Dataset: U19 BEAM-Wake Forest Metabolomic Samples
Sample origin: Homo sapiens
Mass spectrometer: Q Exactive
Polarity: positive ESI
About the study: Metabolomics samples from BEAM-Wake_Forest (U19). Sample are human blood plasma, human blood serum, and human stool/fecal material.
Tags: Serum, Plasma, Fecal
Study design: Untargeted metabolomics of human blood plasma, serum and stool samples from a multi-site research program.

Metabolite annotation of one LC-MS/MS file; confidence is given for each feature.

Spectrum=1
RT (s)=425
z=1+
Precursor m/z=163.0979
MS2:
    54.0344 35 C3H4N+
    80.0371 5
    81.0449 36 C4H5N2+ loss of C4H6N2
    82.0527 43
    83.0606 7 C4H7N2+ loss of C4H4N2
    95.0605 10 C5H7N2+ loss of C3H4N2
    97.0762 13 C5H9N2+ loss of C3H2N2
    98.0713 4
    105.0337 15
    107.0606 8 C6H7N2+ loss of C2H4N2
    120.0558 5 C6H6N3+ loss of C2H5N
    121.0636 12 C6H7N3+•
    121.0765 6 C7H9N2+ loss of CH2N2
    122.0715 100 C6H8N3+ loss of C2H3N
    123.0669 10 C5H7N4+ loss of C3H4
    123.0749 7
    123.0793 51 C6H9N3+•
    124.0872 10 C6H10N3+ loss of C2HN
    136.0874 32 C7H10N3+ loss of HCN
    140.0824 12
    148.0872 10
    163.0979 84 C8H11N4+ (precursor)
Interpretation: The ion is C8H11N4+. Confidence 1.00.

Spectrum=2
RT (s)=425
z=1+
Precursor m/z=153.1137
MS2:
    59.0608 6 C2H7N2+ loss of C5H6N2
    68.0498 7 C4H6N+ loss of C3H7N3
    69.0450 5 C3H5N2+ loss of C4H8N2
    70.0654 23 C4H8N+ loss of C3H5N3
    71.0607 9 C3H7N2+ loss of C4H6N2
    72.0810 11 C4H10N+ loss of C3H3N3
    83.0605 7 C4H7N2+ loss of C3H6N2
    85.0761 14 C4H9N2+ loss of C3H4N2
    95.0604 25 C5H7N2+ loss of C2H6N2
    97.0762 9 C5H9N2+ loss of C2H4N2
    109.0762 12 C6H9N2+ loss of CH4N2
    110.0714 31 C5H8N3+ loss of C2H5N
    111.0792 28
    111.0918 39 C6H11N2+ loss of CH2N2
    112.0871 100 C5H10N3+ loss of C2H3N
    113.0905 6
    113.1073 9 C6H13N2+ loss of CN2
    114.1028 11 C5H12N3+ loss of C2HN
    122.0715 5 C6H8N3+ loss of CH5N
    126.1029 4 C6H12N3+ loss of HCN
    136.0874 22 C7H10N3+ loss of NH3
    153.1136 80 C7H13N4+ (precursor)
Interpretation: The ion is C7H13N4+. Confidence 1.00.

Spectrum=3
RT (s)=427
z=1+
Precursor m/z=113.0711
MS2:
    54.0344 11 C3H4N+ loss of C2H5NO
    56.0500 5 C3H6N+ loss of C2H3NO
    58.0656 3
    68.0498 5 C4H6N+ loss of CH3NO
    69.0451 5 C3H5N2+ loss of C2H4O
    70.0654 31 C4H8N+ loss of HNCO
    71.0607 17 C3H7N2+ loss of C2H2O
    72.0811 7
    83.0605 100 C4H7N2+ loss of CH2O
    84.0639 5
    85.0761 6 C4H9N2+ loss of CO
    89.0021 4
    95.0604 18 C5H7N2+ loss of H2O
    96.0808 13
    97.0761 12
    113.0711 23 C5H9N2O+ (precursor)
Interpretation: Likely formula C5H8N2O ([M+H]+, ion C5H9N2O+). Confidence 0.77.

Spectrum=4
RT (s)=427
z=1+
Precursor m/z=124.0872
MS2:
    54.0344 1 C3H4N+ loss of C3H6N2
    56.0500 1 C3H6N+ loss of C3H4N2
    59.0608 1 C2H7N2+ loss of C4H3N
    68.0498 1 C4H6N+ loss of C2H4N2
    81.0449 8 C4H5N2+ loss of C2H5N
    82.0527 15
    83.0605 17 C4H7N2+ loss of C2H3N
    84.0445 2
    85.0762 1
    95.0604 1 C5H7N2+ loss of CH3N
    96.0682 1
    97.0761 1 C5H9N2+ loss of HCN
    107.0605 3 C6H7N2+ loss of NH3
    124.0872 100 C6H10N3+ (precursor)
Interpretation: The ion is C6H10N3+. Confidence 1.00.

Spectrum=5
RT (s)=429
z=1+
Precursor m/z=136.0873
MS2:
    54.0344 9 C3H4N+ loss of C4H6N2
    55.0296 7 C2H3N2+ loss of C5H7N
    55.0422 12
    56.0500 12 C3H6N+ loss of C4H4N2
    68.0498 18 C4H6N+ loss of C3H4N2
    69.0451 8 C3H5N2+ loss of C4H5N
    81.0449 4 C4H5N2+ loss of C3H5N
    83.0605 5 C4H7N2+ loss of C3H3N
    93.0448 13 C5H5N2+ loss of C2H5N
    94.0526 9 C5H6N2+•
    95.0604 58 C5H7N2+ loss of C2H3N
    96.0556 27 C4H6N3+ loss of C3H4
    96.0682 36
    97.0761 5 C5H9N2+ loss of C2HN
    108.0684 6 C6H8N2+•
    109.0762 45 C6H9N2+ loss of HCN
    110.0714 7 C5H8N3+ loss of C2H2
    111.0554 23
    119.0606 4 C7H7N2+ loss of NH3
    120.0559 5 C6H6N3+ loss of CH4
    134.0716 12
    136.0873 100 C7H10N3+ (precursor)
Interpretation: The ion is C7H10N3+. Confidence 0.94.

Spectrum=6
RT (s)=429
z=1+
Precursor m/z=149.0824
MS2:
    66.0342 7 C4H4N+ loss of C3H5N3
    67.0295 100 C3H3N2+ loss of C4H6N2
    68.0329 3
    68.0499 4 C4H6N+ loss of C3H3N3
    81.0449 3
    82.0527 3
    105.0337 6
    107.0605 17 C6H7N2+ loss of CH2N2
    108.0557 8 C5H6N3+ loss of C2H3N
    108.0683 20 C6H8N2+•
    109.0636 4
    109.0762 16 C6H9N2+ loss of CN2
    110.0715 4 C5H8N3+ loss of C2HN
    110.0840 4
    111.0794 4
    122.0715 7 C6H8N3+ loss of HCN
    149.0824 28 C7H9N4+ (precursor)
Interpretation: The ion is C7H9N4+. Confidence 1.00.

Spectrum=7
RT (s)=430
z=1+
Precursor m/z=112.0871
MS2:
    54.0343 12 C3H4N+ loss of C2H6N2
    56.0500 3
    68.0498 7 C4H6N+ loss of CH4N2
    69.0450 5 C3H5N2+ loss of C2H5N
    70.0654 41 C4H8N+ loss of CH2N2
    71.0607 16 C3H7N2+ loss of C2H3N
    83.0605 90 C4H7N2+ loss of CH3N
    85.0761 7 C4H9N2+ loss of HCN
    88.0043 4
    89.0020 8
    95.0604 15 C5H7N2+ loss of NH3
    96.0808 12
    110.0715 3
    112.0871 100 C5H10N3+ (precursor)
Interpretation: Likely formula C5H9N3 ([M+H]+, ion C5H10N3+). Confidence 0.94.

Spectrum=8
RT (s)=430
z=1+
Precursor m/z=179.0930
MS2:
    68.0498 6 C4H6N+
    95.0605 24 C5H7N2+ loss of C3H4N2O
    96.0557 5 C4H6N3+ loss of C4H5NO
    97.0761 7 C5H9N2+ loss of C3H2N2O
    110.0715 7 C5H8N3+ loss of C3H3NO
    112.0871 6 C5H10N3+ loss of C3HNO
    120.0558 5 C6H6N3+ loss of C2H5NO
    122.0716 5 C6H8N3+ loss of C2H3NO
    124.0873 3
    136.0873 9 C7H10N3+ loss of HNCO
    137.0826 100 C6H9N4+ loss of C2H2O
    138.0860 7
    138.1030 9
    139.0983 7
    140.0689 3
    161.0823 6 C8H9N4+ loss of H2O
    179.0931 17 C8H11N4O+ (precursor)
Interpretation: The ion is C8H11N4O+. Confidence 0.96.

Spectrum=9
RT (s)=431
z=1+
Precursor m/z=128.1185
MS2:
    59.0608 14 C2H7N2+ loss of C4H7N
    60.0449 5
    70.0655 53 C4H8N+ loss of C2H6N2
    83.0605 4 C4H7N2+ loss of C2H7N
    85.0761 41 C4H9N2+ loss of C2H5N
    111.0919 100 C6H11N2+ loss of NH3
    112.0952 7
    128.1185 14 C6H14N3+ (precursor)
Interpretation: The ion is C6H14N3+. Confidence 1.00.
Candidates for C6H13N3 [M+H]+, with the chance of each: 2-(2-methyl-4,5-dihydroimidazol-1-yl)ethanamine, CC1=NCCN1CCN: 10% | something else: 90%

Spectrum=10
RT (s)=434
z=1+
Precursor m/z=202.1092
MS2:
    68.0498 4
    79.0293 8 C4H3N2+
    81.0449 4 C4H5N2+
    93.0448 9 C5H5N2+
    95.0604 4
    120.0559 16 C6H6N3+ loss of C4H6N2
    121.0638 6
    122.0716 5 C6H8N3+ loss of C4H4N2
    124.0874 4
    128.1437 28
    129.1472 5
    134.0717 7 C7H8N3+ loss of C3H4N2
    136.0875 7 C7H10N3+ loss of C3H2N2
    161.0823 100 C8H9N4+ loss of C2H3N
    162.0776 5 C7H8N5+ loss of C3H4
    162.0855 11
    162.0910 4
    163.0980 5 C8H11N4+ loss of C2HN
    175.0981 4 C9H11N4+ loss of HCN
    179.0930 18
    187.0978 3
    202.1093 38 C10H12N5+ (precursor)
Interpretation: The ion is C10H12N5+. Confidence 0.98.

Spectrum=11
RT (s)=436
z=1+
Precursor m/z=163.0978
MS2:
    54.0344 39 C3H4N+
    80.0371 5
    81.0449 42 C4H5N2+ loss of C4H6N2
    82.0527 46
    83.0605 7 C4H7N2+ loss of C4H4N2
    95.0604 10 C5H7N2+ loss of C3H4N2
    97.0761 13 C5H9N2+ loss of C3H2N2
    105.0336 7
    107.0605 4
    110.0712 3
    120.0559 4
    121.0636 10
    121.0762 6 C7H9N2+ loss of CH2N2
    122.0715 100 C6H8N3+ loss of C2H3N
    123.0749 6
    123.0793 47 C6H9N3+•
    124.0827 4
    124.0872 7 C6H10N3+ loss of C2HN
    136.0873 37 C7H10N3+ loss of HCN
    140.0822 11
    148.0873 6
    163.0979 77 C8H11N4+ (precursor)
Interpretation: The ion is C8H11N4+. Confidence 1.00.

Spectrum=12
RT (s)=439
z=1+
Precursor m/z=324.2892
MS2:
    55.0184 9 C3H3O+
    55.0548 3
    57.0704 14 C4H9+
    67.0547 3
    69.0702 8 C5H9+
    71.0858 15 C5H11+
    73.0287 100 C3H5O2+
    81.0700 9 C6H9+
    83.0857 7 C6H11+
    85.1013 8 C6H13+
    93.0702 3
    95.0856 8 C7H11+
    97.1013 9 C7H13+
    109.1014 6 C8H13+
    121.1014 5 C9H13+
    125.0965 3
    135.1171 5 C10H15+
    149.1329 3
    265.2528 5 C18H33O+ loss of C2H5NO
    283.2633 86 C18H35O2+ loss of C2H3N
    284.2666 21
Interpretation: The ion is C20H38NO2+. Confidence 0.97.

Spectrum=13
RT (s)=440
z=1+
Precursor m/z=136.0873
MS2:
    54.0344 7 C3H4N+ loss of C4H6N2
    55.0296 6 C2H3N2+ loss of C5H7N
    55.0422 14
    56.0500 11 C3H6N+ loss of C4H4N2
    68.0498 15 C4H6N+ loss of C3H4N2
    69.0451 7 C3H5N2+ loss of C4H5N
    81.0449 4 C4H5N2+ loss of C3H5N
    83.0605 6 C4H7N2+ loss of C3H3N
    93.0448 13 C5H5N2+ loss of C2H5N
    94.0526 9 C5H6N2+•
    95.0604 59 C5H7N2+ loss of C2H3N
    96.0557 26 C4H6N3+ loss of C3H4
    96.0682 36
    97.0635 3
    97.0762 5 C5H9N2+ loss of C2HN
    108.0557 4 C5H6N3+ loss of C2H4
    108.0683 8 C6H8N2+•
    109.0762 45 C6H9N2+ loss of HCN
    110.0715 8 C5H8N3+ loss of C2H2
    111.0555 24
    134.0716 13
    136.0874 100 C7H10N3+ (precursor)
Interpretation: The ion is C7H10N3+. Confidence 0.94.

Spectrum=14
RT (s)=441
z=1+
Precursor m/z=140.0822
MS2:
    56.0500 5 C3H6N+ loss of C3H4N2O
    57.0452 4 C2H5N2+ loss of C4H5NO
    58.0292 10 C2H4NO+ loss of C4H6N2
    58.0656 3
    59.0608 4
    70.0654 5 C4H8N+ loss of C2H2N2O
    71.0607 6 C3H7N2+ loss of C3H3NO
    72.0811 3
    74.0967 5
    81.0449 5 C4H5N2+ loss of C2H5NO
    82.0653 4
    95.0604 14 C5H7N2+ loss of CH3NO
    97.0761 8 C5H9N2+ loss of HNCO
    98.0714 100 C4H8N3+ loss of C2H2O
    99.0554 14 C4H7N2O+ loss of C2H3N
    99.0747 5
    99.0918 6
    100.0506 10 C3H6N3O+ loss of C3H4
    122.0715 47 C6H8N3+ loss of H2O
    123.0748 4
    123.0919 4
    140.0822 36 C6H10N3O+ (precursor)
Interpretation: The ion is C6H10N3O+. Class: Organonitrogen compounds. Confidence 0.99.

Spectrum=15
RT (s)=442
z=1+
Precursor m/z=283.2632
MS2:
    55.0548 23 C4H7+
    57.0704 91 C4H9+
    67.0546 19 C5H7+
    69.0702 62 C5H9+
    71.0858 57 C5H11+
    73.0287 100 C3H5O2+
    81.0700 52 C6H9+
    83.0857 43 C6H11+
    85.1013 33 C6H13+
    89.0598 27
    93.0699 22 C7H9+
    95.0856 46 C7H11+
    97.0649 24 C6H9O+
    97.1013 48 C7H13+
    107.0856 23 C8H11+
    109.1013 21 C8H13+
    111.1170 17 C8H15+
    121.1014 35 C9H13+
    135.1171 37 C10H15+
    149.1328 30 C11H17+
    247.2425 26 C18H31+ loss of 2 H2O
    283.2626 18 C18H35O2+ (precursor)
Interpretation: The ion is C18H35O2+. Class: Fatty Acyls. Confidence 0.99.

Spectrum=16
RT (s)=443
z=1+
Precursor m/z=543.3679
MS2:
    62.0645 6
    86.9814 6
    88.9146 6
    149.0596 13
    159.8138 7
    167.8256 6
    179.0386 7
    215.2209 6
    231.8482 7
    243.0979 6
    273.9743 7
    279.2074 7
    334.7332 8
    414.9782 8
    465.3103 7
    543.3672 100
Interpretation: No annotation.

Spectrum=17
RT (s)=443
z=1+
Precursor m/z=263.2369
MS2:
    57.0703 16 C4H9+
    67.0546 42 C5H7+
    71.0858 16 C5H11+
    79.0544 16 C6H7+
    81.0700 78 C6H9+
    83.0857 18 C6H11+
    93.0699 22 C7H9+
    95.0856 69 C7H11+
    107.0857 22 C8H11+
    109.1014 43 C8H13+
    119.0857 22 C9H11+
    121.1014 30 C9H13+
    123.1170 26 C9H15+
    133.1014 26 C10H13+
    135.1172 22 C10H15+
    147.1169 23 C11H15+
    161.1325 22 C12H17+
    163.1482 15 C12H19+
    175.1483 16 C13H19+ loss of C5H12O
    245.2265 69 C18H29+ loss of H2O
    246.2301 19
    263.2369 100 C18H31O+ (precursor)
Interpretation: The ion is C18H31O+. Class: Fatty Acyls. Confidence 1.00.

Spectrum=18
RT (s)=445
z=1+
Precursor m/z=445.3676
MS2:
    57.0703 4 C4H9+
    69.0702 4 C5H9+
    81.0700 4 C6H9+
    83.0856 5 C6H11+
    95.0856 4 C7H11+
    109.1014 5 C8H13+
    149.0964 4 C10H13O+
    164.0833 29 C10H12O2+•
    165.0911 100 C10H13O2+
    166.0941 7
    177.0910 3 C11H13O2+
    191.1071 3 C12H15O2+
    205.1225 9 C13H17O2+
    428.3650 22
    429.3695 3
Interpretation: Level 3: related to the [M+H]+ ion of alpha-Tocopherol, Cc1c(C)c2c(c(C)c1O)CCC(C)(CCCC(C)CCCC(C)CCCC(C)C)O2, with +O -H2 (+13.9793 Da). Ion C29H49O3+, neutral C29H48O3. The scaffold is a hypothesis.

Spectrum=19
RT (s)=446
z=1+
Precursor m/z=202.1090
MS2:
    79.0293 7 C4H3N2+
    93.0448 10 C5H5N2+
    120.0558 19 C6H6N3+ loss of C4H6N2
    121.0635 6
    122.0715 5 C6H8N3+ loss of C4H4N2
    128.1436 10
    134.0716 4
    136.0876 5 C7H10N3+ loss of C3H2N2
    161.0822 100 C8H9N4+ loss of C2H3N
    162.0777 4
    162.0854 6
    163.0977 6 C8H11N4+ loss of C2HN
    175.0983 4
    179.0929 12
    202.1091 32 C10H12N5+ (precursor)
Interpretation: The ion is C10H12N5+. Confidence 0.99.

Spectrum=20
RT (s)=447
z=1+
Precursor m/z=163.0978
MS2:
    54.0344 41 C3H4N+
    80.0371 5
    81.0449 36 C4H5N2+ loss of C4H6N2
    82.0527 47
    83.0605 4
    95.0604 9 C5H7N2+ loss of C3H4N2
    97.0761 15 C5H9N2+ loss of C3H2N2
    105.0336 4
    107.0604 3
    120.0558 3
    121.0636 9
    121.0762 4 C7H9N2+ loss of CH2N2
    122.0715 100 C6H8N3+ loss of C2H3N
    123.0749 6
    123.0793 47 C6H9N3+•
    124.0872 4 C6H10N3+ loss of C2HN
    136.0874 35 C7H10N3+ loss of HCN
    140.0822 10
    148.0872 3
    163.0979 67 C8H11N4+ (precursor)
Interpretation: The ion is C8H11N4+. Confidence 1.00.

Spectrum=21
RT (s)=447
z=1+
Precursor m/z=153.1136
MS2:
    59.0608 8 C2H7N2+ loss of C5H6N2
    68.0498 12 C4H6N+ loss of C3H7N3
    69.0450 8 C3H5N2+ loss of C4H8N2
    70.0654 28 C4H8N+ loss of C3H5N3
    71.0607 12 C3H7N2+ loss of C4H6N2
    72.0811 9 C4H10N+ loss of C3H3N3
    83.0605 9 C4H7N2+ loss of C3H6N2
    85.0761 13 C4H9N2+ loss of C3H4N2
    95.0604 26 C5H7N2+ loss of C2H6N2
    97.0761 15 C5H9N2+ loss of C2H4N2
    109.0762 15 C6H9N2+ loss of CH4N2
    110.0715 39 C5H8N3+ loss of C2H5N
    111.0792 31
    111.0919 47 C6H11N2+ loss of CH2N2
    112.0871 100 C5H10N3+ loss of C2H3N
    113.1074 8 C6H13N2+ loss of CN2
    114.1028 12 C5H12N3+ loss of C2HN
    122.0716 10 C6H8N3+ loss of CH5N
    126.1029 6 C6H12N3+ loss of HCN
    136.0873 32 C7H10N3+ loss of NH3
    137.1077 7
    153.1136 72 C7H13N4+ (precursor)
Interpretation: The ion is C7H13N4+. Confidence 1.00.

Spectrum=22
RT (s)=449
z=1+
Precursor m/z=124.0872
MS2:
    54.0344 2 C3H4N+ loss of C3H6N2
    56.0500 2 C3H6N+ loss of C3H4N2
    68.0498 1 C4H6N+ loss of C2H4N2
    81.0449 17 C4H5N2+ loss of C2H5N
    82.0527 30
    83.0605 33 C4H7N2+ loss of C2H3N
    84.0638 1
    95.0603 1 C5H7N2+ loss of CH3N
    96.0682 2
    97.0761 1
    107.0605 4 C6H7N2+ loss of NH3
    124.0872 100 C6H10N3+ (precursor)
Interpretation: The ion is C6H10N3+. Confidence 1.00.

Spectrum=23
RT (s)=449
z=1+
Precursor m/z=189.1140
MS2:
    65.0264 4
    66.0342 17 C4H4N+
    67.0294 66 C3H3N2+
    80.0497 15 C5H6N+
    106.0527 9
    107.0605 65 C6H7N2+ loss of C4H6N2
    108.0557 7 C5H6N3+ loss of C5H7N
    108.0639 4
    108.0683 4
    122.0714 5 C6H8N3+ loss of C4H5N
    124.0872 10 C6H10N3+ loss of C4H3N
    132.0560 4 C7H6N3+ loss of C3H7N
    141.0537 4
    147.0668 8 C7H7N4+ loss of C3H6
    147.0794 8
    148.0748 11 C7H8N4+•
    148.0872 86 C8H10N3+ loss of C2H3N
    149.0234 4
    149.0824 100 C7H9N4+ loss of C3H4
    163.0979 3
    173.0829 7 C9H9N4+ loss of CH4
    189.1140 29 C10H13N4+ (precursor)
Interpretation: The ion is C10H13N4+. Confidence 0.97.

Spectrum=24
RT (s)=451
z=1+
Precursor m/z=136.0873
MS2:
    54.0343 8 C3H4N+ loss of C4H6N2
    55.0296 6 C2H3N2+ loss of C5H7N
    55.0422 14
    56.0500 12 C3H6N+ loss of C4H4N2
    68.0498 12 C4H6N+ loss of C3H4N2
    69.0450 7 C3H5N2+ loss of C4H5N
    81.0448 4 C4H5N2+ loss of C3H5N
    83.0605 5 C4H7N2+ loss of C3H3N
    93.0448 15 C5H5N2+ loss of C2H5N
    94.0526 10 C5H6N2+•
    95.0604 57 C5H7N2+ loss of C2H3N
    96.0556 24 C4H6N3+ loss of C3H4
    96.0682 33
    97.0761 5 C5H9N2+ loss of C2HN
    108.0557 4 C5H6N3+ loss of C2H4
    108.0683 8 C6H8N2+•
    109.0762 42 C6H9N2+ loss of HCN
    110.0714 5 C5H8N3+ loss of C2H2
    111.0554 19
    120.0558 4 C6H6N3+ loss of CH4
    134.0716 15
    136.0873 100 C7H10N3+ (precursor)
Interpretation: The ion is C7H10N3+. Confidence 0.94.

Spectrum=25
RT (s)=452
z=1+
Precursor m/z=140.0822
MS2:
    56.0500 6 C3H6N+ loss of C3H4N2O
    57.0452 5 C2H5N2+ loss of C4H5NO
    58.0292 12 C2H4NO+ loss of C4H6N2
    58.0656 3
    59.0608 3
    70.0654 3
    71.0606 8 C3H7N2+ loss of C3H3NO
    81.0449 6 C4H5N2+ loss of C2H5NO
    82.0652 4
    83.0605 4
    95.0604 14 C5H7N2+ loss of CH3NO
    97.0761 8 C5H9N2+ loss of HNCO
    98.0713 100 C4H8N3+ loss of C2H2O
    99.0553 14 C4H7N2O+ loss of C2H3N
    99.0747 5
    99.0917 5
    100.0506 4 C3H6N3O+ loss of C3H4
    108.0683 3
    122.0715 50 C6H8N3+ loss of H2O
    123.0747 4
    123.0919 5
    140.0822 34 C6H10N3O+ (precursor)
Interpretation: The ion is C6H10N3O+. Confidence 0.99.
